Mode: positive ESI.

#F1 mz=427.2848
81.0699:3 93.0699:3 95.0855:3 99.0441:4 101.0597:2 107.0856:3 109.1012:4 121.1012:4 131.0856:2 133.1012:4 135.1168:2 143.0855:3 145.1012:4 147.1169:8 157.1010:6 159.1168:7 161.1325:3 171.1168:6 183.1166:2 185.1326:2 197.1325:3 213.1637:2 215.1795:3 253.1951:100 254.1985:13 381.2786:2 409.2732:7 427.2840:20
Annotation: Ion formula C27H39O4+; adduct and structure open. RT = 299 s.
Fragment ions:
109.1012 C8H13+
121.1012 C9H13+
145.1012 C11H13+
147.1169 C11H15+
157.1010 C12H13+
159.1168 C12H15+
171.1168 C13H15+
253.1951 C19H25+
409.2732 C27H37O3+ (loss of H2O)
427.2840 precursor

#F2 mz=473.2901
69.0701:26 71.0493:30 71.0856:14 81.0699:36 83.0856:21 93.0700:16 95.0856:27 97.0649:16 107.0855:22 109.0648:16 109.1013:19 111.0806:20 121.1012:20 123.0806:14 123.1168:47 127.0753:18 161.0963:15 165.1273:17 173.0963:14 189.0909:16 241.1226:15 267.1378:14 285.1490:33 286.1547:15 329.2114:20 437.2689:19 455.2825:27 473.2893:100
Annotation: Best ion formula, uncertain: C28H41O6+. RT = 296 s.
Fragment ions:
69.0701 C5H9+
71.0493 C4H7O+
71.0856 C5H11+
81.0699 C6H9+
83.0856 C6H11+
93.0700 C7H9+
95.0856 C7H11+
97.0649 C6H9O+
107.0855 C8H11+
109.0648 C7H9O+
109.1013 C8H13+
111.0806 C7H11O+
121.1012 C9H13+
123.0806 C8H11O+
123.1168 C9H15+
127.0753 C7H11O2+
161.0963 C11H13O+
165.1273 C11H17O+
173.0963 C12H13O+
189.0909 C12H13O2+
241.1226 C16H17O2+
267.1378 C18H19O2+
285.1490 C18H21O3+
329.2114 C21H29O3+
437.2689 C28H37O4+ (loss of 2 H2O)
473.2893 precursor

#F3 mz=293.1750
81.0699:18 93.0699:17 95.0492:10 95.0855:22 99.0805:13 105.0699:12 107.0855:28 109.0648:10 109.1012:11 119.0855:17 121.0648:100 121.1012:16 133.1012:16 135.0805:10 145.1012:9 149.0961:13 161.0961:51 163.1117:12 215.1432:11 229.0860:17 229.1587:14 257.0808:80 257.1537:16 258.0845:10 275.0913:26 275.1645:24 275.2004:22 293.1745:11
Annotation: Ion formula C17H25O4+; adduct and structure open. RT = 292 s.
Fragment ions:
81.0699 C6H9+
93.0699 C7H9+
95.0492 C6H7O+
95.0855 C7H11+
99.0805 C6H11O+
105.0699 C8H9+
107.0855 C8H11+
109.0648 C7H9O+
109.1012 C8H13+
119.0855 C9H11+
121.0648 C8H9O+
121.1012 C9H13+
133.1012 C10H13+
135.0805 C9H11O+
145.1012 C11H13+
149.0961 C10H13O+
161.0961 C11H13O+
163.1117 C11H15O+
215.1432 C15H19O+ (loss of C2H6O3)
229.1587 C16H21O+ (loss of CH2O2 + H2O)
257.1537 C17H21O2+ (loss of 2 H2O)
275.1645 C17H23O3+ (loss of H2O)
293.1745 precursor

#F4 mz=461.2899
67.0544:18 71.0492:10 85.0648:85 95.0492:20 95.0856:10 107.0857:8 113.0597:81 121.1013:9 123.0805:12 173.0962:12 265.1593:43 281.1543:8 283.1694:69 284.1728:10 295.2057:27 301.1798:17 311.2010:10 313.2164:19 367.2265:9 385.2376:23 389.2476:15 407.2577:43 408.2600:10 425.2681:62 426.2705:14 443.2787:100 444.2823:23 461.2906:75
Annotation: Ion formula C27H41O6+; adduct and structure open. RT = 289 s.
Fragment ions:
67.0544 C5H7+
71.0492 C4H7O+
85.0648 C5H9O+
95.0492 C6H7O+
95.0856 C7H11+
107.0857 C8H11+
113.0597 C6H9O2+
121.1013 C9H13+
123.0805 C8H11O+
173.0962 C12H13O+
283.1694 C19H23O2+
295.2057 C21H27O+
301.1798 C19H25O3+
311.2010 C21H27O2+
313.2164 C21H29O2+
367.2265 C24H31O3+ (loss of C3H10O3)
385.2376 C24H33O4+ (loss of C3H8O2)
389.2476 C27H33O2+ (loss of H8O4)
407.2577 C27H35O3+ (loss of 3 H2O)
425.2681 C27H37O4+ (loss of 2 H2O)
443.2787 C27H39O5+ (loss of H2O)
461.2906 precursor

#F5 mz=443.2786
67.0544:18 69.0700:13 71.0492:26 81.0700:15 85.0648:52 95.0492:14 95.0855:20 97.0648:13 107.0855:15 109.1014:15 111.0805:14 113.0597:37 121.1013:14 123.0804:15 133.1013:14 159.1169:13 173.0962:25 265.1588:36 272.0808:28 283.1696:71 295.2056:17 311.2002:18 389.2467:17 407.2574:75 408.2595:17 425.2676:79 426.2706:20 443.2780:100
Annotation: Ion formula C27H39O5+; adduct and structure open. RT = 290 s.
Fragment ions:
67.0544 C5H7+
69.0700 C5H9+
71.0492 C4H7O+
81.0700 C6H9+
85.0648 C5H9O+
95.0492 C6H7O+
95.0855 C7H11+
97.0648 C6H9O+
107.0855 C8H11+
109.1014 C8H13+
111.0805 C7H11O+
113.0597 C6H9O2+
121.1013 C9H13+
123.0804 C8H11O+
133.1013 C10H13+
159.1169 C12H15+
173.0962 C12H13O+
265.1588 C19H21O+
283.1696 C19H23O2+
295.2056 C21H27O+
311.2002 C21H27O2+
389.2467 C27H33O2+ (loss of 3 H2O)
407.2574 C27H35O3+ (loss of 2 H2O)
425.2676 C27H37O4+ (loss of H2O)
443.2780 precursor

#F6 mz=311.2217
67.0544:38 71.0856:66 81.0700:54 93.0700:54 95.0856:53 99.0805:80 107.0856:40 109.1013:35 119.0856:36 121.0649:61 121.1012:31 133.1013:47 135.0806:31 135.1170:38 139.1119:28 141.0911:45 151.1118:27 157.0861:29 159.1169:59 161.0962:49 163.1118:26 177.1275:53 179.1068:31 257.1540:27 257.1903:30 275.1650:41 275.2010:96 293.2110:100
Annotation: Ion formula C18H31O4+; adduct and structure open. RT = 293 s.
Fragment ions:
67.0544 C5H7+
71.0856 C5H11+
81.0700 C6H9+
93.0700 C7H9+
95.0856 C7H11+
99.0805 C6H11O+
107.0856 C8H11+
109.1013 C8H13+
119.0856 C9H11+
121.0649 C8H9O+
121.1012 C9H13+
133.1013 C10H13+
135.0806 C9H11O+
135.1170 C10H15+
139.1119 C9H15O+
141.0911 C8H13O2+
151.1118 C10H15O+
157.0861 C8H13O3+
159.1169 C12H15+
161.0962 C11H13O+
163.1118 C11H15O+
177.1275 C12H17O+
179.1068 C11H15O2+
257.1903 C18H25O+ (loss of 3 H2O)
275.2010 C18H27O2+ (loss of 2 H2O)
293.2110 C18H29O3+ (loss of H2O)

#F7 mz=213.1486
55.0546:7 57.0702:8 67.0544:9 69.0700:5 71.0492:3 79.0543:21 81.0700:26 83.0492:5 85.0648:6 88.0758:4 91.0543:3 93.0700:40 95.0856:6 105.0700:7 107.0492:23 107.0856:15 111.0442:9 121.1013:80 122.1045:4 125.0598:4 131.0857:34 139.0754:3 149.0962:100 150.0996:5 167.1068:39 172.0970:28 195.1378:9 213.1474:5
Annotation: Ion formula C12H21O3+; adduct and structure open. RT = 300 s.
Fragment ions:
55.0546 C4H7+
57.0702 C4H9+
67.0544 C5H7+
69.0700 C5H9+
79.0543 C6H7+
81.0700 C6H9+
83.0492 C5H7O+
85.0648 C5H9O+
93.0700 C7H9+
95.0856 C7H11+
105.0700 C8H9+
107.0492 C7H7O+
107.0856 C8H11+
111.0442 C6H7O2+
121.1013 C9H13+ (loss of C3H8O3)
131.0857 C10H11+ (loss of C2H10O3)
149.0962 C10H13O+ (loss of C2H8O2)
167.1068 C10H15O2+ (loss of C2H6O)
195.1378 C12H19O2+ (loss of H2O)
213.1474 precursor

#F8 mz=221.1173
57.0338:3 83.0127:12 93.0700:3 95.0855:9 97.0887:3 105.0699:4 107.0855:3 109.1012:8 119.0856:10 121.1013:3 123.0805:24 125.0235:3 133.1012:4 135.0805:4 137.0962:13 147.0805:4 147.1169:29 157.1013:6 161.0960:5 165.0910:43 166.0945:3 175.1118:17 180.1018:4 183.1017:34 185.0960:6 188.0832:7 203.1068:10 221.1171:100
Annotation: Ion formula C13H17O3+; adduct and structure open. RT = 296 s.
Fragment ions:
57.0338 C3H5O+
83.0127 C4H3O2+
93.0700 C7H9+
95.0855 C7H11+
105.0699 C8H9+
107.0855 C8H11+
109.1012 C8H13+
119.0856 C9H11+
121.1013 C9H13+
123.0805 C8H11O+ (loss of C5H6O2)
125.0235 C6H5O3+ (loss of C7H12)
133.1012 C10H13+ (loss of C3H4O3)
135.0805 C9H11O+ (loss of C4H6O2)
137.0962 C9H13O+ (loss of C4H4O2)
147.0805 C10H11O+ (loss of C3H6O2)
147.1169 C11H15+ (loss of C2H2O3)
157.1013 C12H13+ (loss of CH2O2 + H2O)
161.0960 C11H13O+ (loss of C2H4O2)
165.0910 C10H13O2+ (loss of C3H4O)
175.1118 C12H15O+ (loss of CH2O2)
183.1017 C10H15O3+ (loss of C3H2)
185.0960 C13H13O+ (loss of 2 H2O)
188.0832 C12H12O2+•
203.1068 C13H15O2+ (loss of H2O)
221.1171 precursor

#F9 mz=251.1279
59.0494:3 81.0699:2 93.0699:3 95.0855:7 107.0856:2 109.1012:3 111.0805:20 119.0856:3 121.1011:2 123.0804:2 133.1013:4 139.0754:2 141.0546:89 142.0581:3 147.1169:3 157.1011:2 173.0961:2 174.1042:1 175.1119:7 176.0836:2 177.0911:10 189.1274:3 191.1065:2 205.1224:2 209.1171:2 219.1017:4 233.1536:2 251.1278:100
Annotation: Ion C14H19O4+, likely [M+H]+ of C14H18O4; structure open. RT = 294 s.
Fragment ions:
95.0855 C7H11+
111.0805 C7H11O+
141.0546 C7H9O3+
175.1119 C12H15O+ (loss of C2H4O3)
177.0911 C11H13O2+ (loss of C3H6O2)
219.1017 C13H15O3+ (loss of CH4O)
251.1278 precursor

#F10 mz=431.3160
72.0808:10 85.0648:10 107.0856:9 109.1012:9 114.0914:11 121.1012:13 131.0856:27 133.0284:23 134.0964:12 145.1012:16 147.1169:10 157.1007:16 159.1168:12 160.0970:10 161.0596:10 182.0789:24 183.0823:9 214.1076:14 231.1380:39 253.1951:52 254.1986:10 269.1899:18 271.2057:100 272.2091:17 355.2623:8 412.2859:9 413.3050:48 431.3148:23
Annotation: Ion formula C27H43O4+; adduct and structure open. RT = 298 s.
Fragment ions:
85.0648 C5H9O+
107.0856 C8H11+
109.1012 C8H13+
121.1012 C9H13+
131.0856 C10H11+
133.0284 C8H5O2+
145.1012 C11H13+
147.1169 C11H15+
157.1007 C12H13+
159.1168 C12H15+
161.0596 C10H9O2+
231.1380 C15H19O2+
253.1951 C19H25+
269.1899 C19H25O+
271.2057 C19H27O+
355.2623 C24H35O2+ (loss of C3H8O2)
413.3050 C27H41O3+ (loss of H2O)
431.3148 precursor

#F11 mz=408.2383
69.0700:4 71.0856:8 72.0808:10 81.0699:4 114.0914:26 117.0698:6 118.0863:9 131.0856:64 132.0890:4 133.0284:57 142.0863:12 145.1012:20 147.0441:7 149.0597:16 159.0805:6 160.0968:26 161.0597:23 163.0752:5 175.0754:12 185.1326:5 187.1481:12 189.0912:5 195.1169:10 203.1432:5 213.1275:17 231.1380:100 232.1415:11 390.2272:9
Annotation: Ion C22H34NO6+, likely [M+H]+ of C22H33NO6; structure open. RT = 299 s.
Fragment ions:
69.0700 C5H9+
71.0856 C5H11+
72.0808 C4H10N+
114.0914 C6H12NO+
117.0698 C9H9+
118.0863 C5H12NO2+
131.0856 C10H11+
133.0284 C8H5O2+
142.0863 C7H12NO2+
145.1012 C11H13+
147.0441 C9H7O2+
149.0597 C9H9O2+
159.0805 C11H11O+
160.0968 C7H14NO3+
161.0597 C10H9O2+
163.0752 C10H11O2+
175.0754 C11H11O2+
185.1326 C14H17+
187.1481 C14H19+
189.0912 C12H13O2+
195.1169 C15H15+
203.1432 C14H19O+
213.1275 C15H17O+
231.1380 C15H19O2+
390.2272 C22H32NO5+ (loss of H2O)
Possible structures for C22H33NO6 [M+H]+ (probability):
Berkedrimane B, CC(=O)NC(C(=O)OC1CCC(C)(C)C2CC=C3C(=O)OCC3(O)C12C)C(C)C (47%)
Minioluteumide D, CC(=O)NC(C(=O)OC1CCC(C)(C)C2CC(O)C3=C(COC3=O)C12C)C(C)C (8%)
other (45%)

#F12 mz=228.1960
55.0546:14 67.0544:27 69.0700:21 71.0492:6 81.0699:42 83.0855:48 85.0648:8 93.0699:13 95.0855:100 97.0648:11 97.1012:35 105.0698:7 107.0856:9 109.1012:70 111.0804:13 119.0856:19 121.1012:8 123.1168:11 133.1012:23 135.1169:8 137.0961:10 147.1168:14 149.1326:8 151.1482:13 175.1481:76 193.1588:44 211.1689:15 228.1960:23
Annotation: Ion formula C13H26NO2+; adduct and structure open. Class: Fatty Acyls. RT = 292 s.
Fragment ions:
55.0546 C4H7+
67.0544 C5H7+
69.0700 C5H9+
71.0492 C4H7O+
81.0699 C6H9+
83.0855 C6H11+
85.0648 C5H9O+
93.0699 C7H9+
95.0855 C7H11+
97.0648 C6H9O+
97.1012 C7H13+
105.0698 C8H9+
107.0856 C8H11+
109.1012 C8H13+
111.0804 C7H11O+
119.0856 C9H11+
121.1012 C9H13+
123.1168 C9H15+
133.1012 C10H13+ (loss of C3H13NO2)
135.1169 C10H15+ (loss of C3H11NO2)
147.1168 C11H15+ (loss of C2H11NO2)
149.1326 C11H17+ (loss of C2H9NO2)
151.1482 C11H19+ (loss of C2H7NO2)
175.1481 C13H19+ (loss of 2 H2O + NH3)
193.1588 C13H21O+ (loss of H2O + NH3)
211.1689 C13H23O2+ (loss of NH3)
228.1960 precursor

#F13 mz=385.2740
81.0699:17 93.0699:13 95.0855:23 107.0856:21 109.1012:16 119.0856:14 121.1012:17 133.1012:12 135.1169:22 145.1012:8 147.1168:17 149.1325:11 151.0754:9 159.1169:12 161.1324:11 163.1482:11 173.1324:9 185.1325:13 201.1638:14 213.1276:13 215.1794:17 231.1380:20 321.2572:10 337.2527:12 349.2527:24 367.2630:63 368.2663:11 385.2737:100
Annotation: Ion formula C25H37O3+; adduct and structure open. RT = 295 s.
Fragment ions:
81.0699 C6H9+
93.0699 C7H9+
95.0855 C7H11+
107.0856 C8H11+
109.1012 C8H13+
119.0856 C9H11+
121.1012 C9H13+
133.1012 C10H13+
135.1169 C10H15+
145.1012 C11H13+
147.1168 C11H15+
149.1325 C11H17+
151.0754 C9H11O2+
159.1169 C12H15+
161.1324 C12H17+
163.1482 C12H19+
173.1324 C13H17+
185.1325 C14H17+
201.1638 C15H21+
213.1276 C15H17O+
215.1794 C16H23+
231.1380 C15H19O2+
321.2572 C24H33+ (loss of CH2O2 + H2O)
337.2527 C24H33O+ (loss of CH4O2)
349.2527 C25H33O+ (loss of 2 H2O)
367.2630 C25H35O2+ (loss of H2O)
385.2737 precursor

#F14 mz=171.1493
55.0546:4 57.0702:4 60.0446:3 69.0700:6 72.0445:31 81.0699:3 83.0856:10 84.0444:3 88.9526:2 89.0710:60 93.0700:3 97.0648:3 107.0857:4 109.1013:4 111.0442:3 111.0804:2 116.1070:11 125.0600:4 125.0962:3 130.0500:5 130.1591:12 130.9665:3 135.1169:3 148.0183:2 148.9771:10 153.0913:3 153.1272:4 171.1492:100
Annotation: Ion C9H19N2O+, likely [M+H]+ of C9H18N2O; structure open. RT = 297 s.
Fragment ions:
55.0546 C4H7+
57.0702 C4H9+
60.0446 C2H6NO+
69.0700 C5H9+
72.0445 C3H6NO+ (loss of C6H13N)
81.0699 C6H9+ (loss of C3H10N2O)
83.0856 C6H11+ (loss of C3H8N2O)
84.0444 C4H6NO+ (loss of C5H13N)
89.0710 C3H9N2O+ (loss of C6H10)
93.0700 C7H9+ (loss of C2H10N2O)
97.0648 C6H9O+ (loss of C3H10N2)
107.0857 C8H11+ (loss of CH8N2O)
109.1013 C8H13+ (loss of CH6N2O)
116.1070 C6H14NO+ (loss of C3H5N)
125.0962 C8H13O+ (loss of CH6N2)
171.1492 precursor

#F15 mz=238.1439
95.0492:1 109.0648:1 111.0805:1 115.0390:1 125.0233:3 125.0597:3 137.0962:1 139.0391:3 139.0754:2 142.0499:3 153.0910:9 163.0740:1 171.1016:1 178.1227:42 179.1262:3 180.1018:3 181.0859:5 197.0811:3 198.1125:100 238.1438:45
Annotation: Ion formula C13H20NO3+; adduct and structure open. RT = 291 s.
Fragment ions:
153.0910 C9H13O2+ (loss of C4H7NO)
178.1227 C11H16NO+ (loss of C2H4O2)
181.0859 C10H13O3+ (loss of C3H7N)
198.1125 C10H16NO3+ (loss of C3H4)
238.1438 precursor

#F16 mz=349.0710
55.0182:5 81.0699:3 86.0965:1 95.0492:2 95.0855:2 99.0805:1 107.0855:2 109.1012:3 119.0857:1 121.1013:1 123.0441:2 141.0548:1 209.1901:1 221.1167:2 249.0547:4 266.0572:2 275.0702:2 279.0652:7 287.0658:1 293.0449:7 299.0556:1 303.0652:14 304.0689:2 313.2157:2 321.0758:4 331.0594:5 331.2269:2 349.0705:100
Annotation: Ion formula C20H13O6+; adduct and structure open. RT = 298 s.
Fragment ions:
55.0182 C3H3O+
249.0547 C16H9O3+
266.0572 C16H10O4+•
275.0702 C18H11O3+ (loss of C2H2O3)
279.0652 C17H11O4+ (loss of C3H2O2)
293.0449 C17H9O5+ (loss of C3H4O)
299.0556 C16H11O6+ (loss of C4H2)
303.0652 C19H11O4+ (loss of CH2O2)
321.0758 C19H13O5+ (loss of CO)
331.0594 C20H11O5+ (loss of H2O)
349.0705 precursor

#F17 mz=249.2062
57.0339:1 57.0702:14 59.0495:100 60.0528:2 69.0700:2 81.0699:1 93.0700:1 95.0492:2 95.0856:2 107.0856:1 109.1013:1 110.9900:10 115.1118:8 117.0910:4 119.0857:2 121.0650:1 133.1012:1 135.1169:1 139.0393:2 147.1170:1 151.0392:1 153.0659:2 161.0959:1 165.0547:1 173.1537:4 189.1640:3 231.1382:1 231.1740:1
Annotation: Ion C13H29O4+, likely [M+H]+ of C13H28O4; structure open. RT = 293 s.
Fragment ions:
57.0702 C4H9+
59.0495 C3H7O+
115.1118 C7H15O+
173.1537 C10H21O2+ (loss of C3H8O2)
Possible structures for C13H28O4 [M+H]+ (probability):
Tri(propylene glycol) butyl ether, CCCCOCC(C)OCC(C)OCC(C)O (11%)
2-[2-(2-butoxypropoxy)propoxy]propan-1-ol, CCCCOC(C)COC(C)COC(C)CO (4%)
3-[3-(3-butoxypropoxy)propoxy]propan-1-ol, CCCCOCCCOCCCOCCCO (3%)
other (82%)

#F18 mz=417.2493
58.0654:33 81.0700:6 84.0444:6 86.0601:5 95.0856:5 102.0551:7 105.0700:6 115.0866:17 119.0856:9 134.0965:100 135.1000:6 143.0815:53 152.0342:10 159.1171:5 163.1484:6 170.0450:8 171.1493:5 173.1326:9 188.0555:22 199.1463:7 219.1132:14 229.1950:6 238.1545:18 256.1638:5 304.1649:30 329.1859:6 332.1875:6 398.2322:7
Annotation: Ion C22H33N4O4+, likely [M+H]+ of C22H32N4O4; structure open. Class: Carboxylic acids and derivatives. RT = 289 s.
Fragment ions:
58.0654 C3H8N+
81.0700 C6H9+
84.0444 C4H6NO+
86.0601 C4H8NO+
95.0856 C7H11+
102.0551 C4H8NO2+
105.0700 C8H9+
115.0866 C5H11N2O+
119.0856 C9H11+
134.0965 C9H12N+
143.0815 C6H11N2O2+
152.0342 C7H6NO3+
159.1171 C12H15+
163.1484 C12H19+
170.0450 C7H8NO4+
171.1493 C9H19N2O+
173.1326 C13H17+
219.1132 C12H15N2O2+
229.1950 C17H25+
238.1545 C12H20N3O2+
304.1649 C16H22N3O3+
329.1859 C19H25N2O3+ (loss of C3H8N2O)
Possible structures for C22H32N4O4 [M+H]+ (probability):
CC(C)CC1N=C(O)C(C)N(C)C(=O)CN=C(O)C(Cc2ccccc2)N(C)C1=O (14%)
CC(C)CC1NC(=O)C(Cc2ccccc2)N(C)C(=O)CNC(=O)C(C)N(C)C1=O (in silico) (3%)
other (83%)

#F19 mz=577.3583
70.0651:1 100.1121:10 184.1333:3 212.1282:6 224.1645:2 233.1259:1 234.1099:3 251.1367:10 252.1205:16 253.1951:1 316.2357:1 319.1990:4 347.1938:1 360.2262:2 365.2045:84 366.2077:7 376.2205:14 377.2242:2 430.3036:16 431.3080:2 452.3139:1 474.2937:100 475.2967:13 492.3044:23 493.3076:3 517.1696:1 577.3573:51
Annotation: Ion C28H50N4NaO7+, likely [M+Na]+ of C28H50N4O7; structure open. RT = 288 s.
Fragment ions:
100.1121 C6H14N+
212.1282 C11H18NO3+
251.1367 C11H20N2NaO3+
252.1205 C11H19NNaO4+
319.1990 C16H28N2NaO3+
376.2205 C18H31N3NaO4+
430.3036 C23H41N3NaO3+
474.2937 C24H41N3NaO5+
492.3044 C24H43N3NaO6+ (loss of C4H7NO)
577.3573 precursor

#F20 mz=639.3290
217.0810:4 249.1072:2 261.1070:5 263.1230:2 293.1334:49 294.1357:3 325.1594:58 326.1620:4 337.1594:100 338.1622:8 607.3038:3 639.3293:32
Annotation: Not annotated. RT = 297 s

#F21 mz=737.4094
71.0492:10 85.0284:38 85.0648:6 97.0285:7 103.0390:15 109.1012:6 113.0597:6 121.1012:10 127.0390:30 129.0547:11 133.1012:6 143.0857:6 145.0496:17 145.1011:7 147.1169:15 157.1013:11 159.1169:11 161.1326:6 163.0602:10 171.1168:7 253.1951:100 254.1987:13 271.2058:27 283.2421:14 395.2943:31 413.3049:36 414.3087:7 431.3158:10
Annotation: Ion formula C39H61O13+; adduct and structure open. RT = 288 s.
Fragment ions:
71.0492 C4H7O+
85.0284 C4H5O2+
85.0648 C5H9O+
97.0285 C5H5O2+
103.0390 C4H7O3+
109.1012 C8H13+
113.0597 C6H9O2+
121.1012 C9H13+
127.0390 C6H7O3+
129.0547 C6H9O3+
133.1012 C10H13+
143.0857 C11H11+
145.0496 C6H9O4+
145.1011 C11H13+
147.1169 C11H15+
157.1013 C12H13+
159.1169 C12H15+
161.1326 C12H17+
163.0602 C6H11O5+
171.1168 C13H15+
253.1951 C19H25+
271.2058 C19H27O+
283.2421 C21H31+
395.2943 C27H39O2+
413.3049 C27H41O3+
431.3158 C27H43O4+

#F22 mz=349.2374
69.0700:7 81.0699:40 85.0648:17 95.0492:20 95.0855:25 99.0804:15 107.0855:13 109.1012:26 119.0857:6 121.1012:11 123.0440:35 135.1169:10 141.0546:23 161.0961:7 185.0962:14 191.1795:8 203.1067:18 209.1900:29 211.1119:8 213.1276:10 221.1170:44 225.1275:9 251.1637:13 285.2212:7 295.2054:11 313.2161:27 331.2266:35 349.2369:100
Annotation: Ion formula C21H33O4+; adduct and structure open. RT = 289 s.
Fragment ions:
69.0700 C5H9+
81.0699 C6H9+
85.0648 C5H9O+
95.0492 C6H7O+
95.0855 C7H11+
99.0804 C6H11O+
107.0855 C8H11+
109.1012 C8H13+
119.0857 C9H11+
121.1012 C9H13+
123.0440 C7H7O2+
135.1169 C10H15+
141.0546 C7H9O3+
161.0961 C11H13O+
185.0962 C13H13O+
191.1795 C14H23+
203.1067 C13H15O2+
209.1900 C14H25O+
221.1170 C13H17O3+
251.1637 C15H23O3+ (loss of C6H10O)
285.2212 C20H29O+ (loss of CH2O2 + H2O)
295.2054 C21H27O+ (loss of 3 H2O)
313.2161 C21H29O2+ (loss of 2 H2O)
331.2266 C21H31O3+ (loss of H2O)
349.2369 precursor

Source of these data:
Sample origin: Alternaria
Acquired on: Q Exactive
Preparation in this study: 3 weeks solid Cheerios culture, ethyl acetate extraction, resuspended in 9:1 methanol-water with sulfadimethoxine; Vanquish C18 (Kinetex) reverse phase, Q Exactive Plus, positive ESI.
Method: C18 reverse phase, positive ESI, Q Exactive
Time: 3 weeks
Material: fungal culture extract
Extract: ethyl acetate
Study: Chemical and Genetic Fungal Diversity
Tags: LCMS, ALTERNARIA
MassIVE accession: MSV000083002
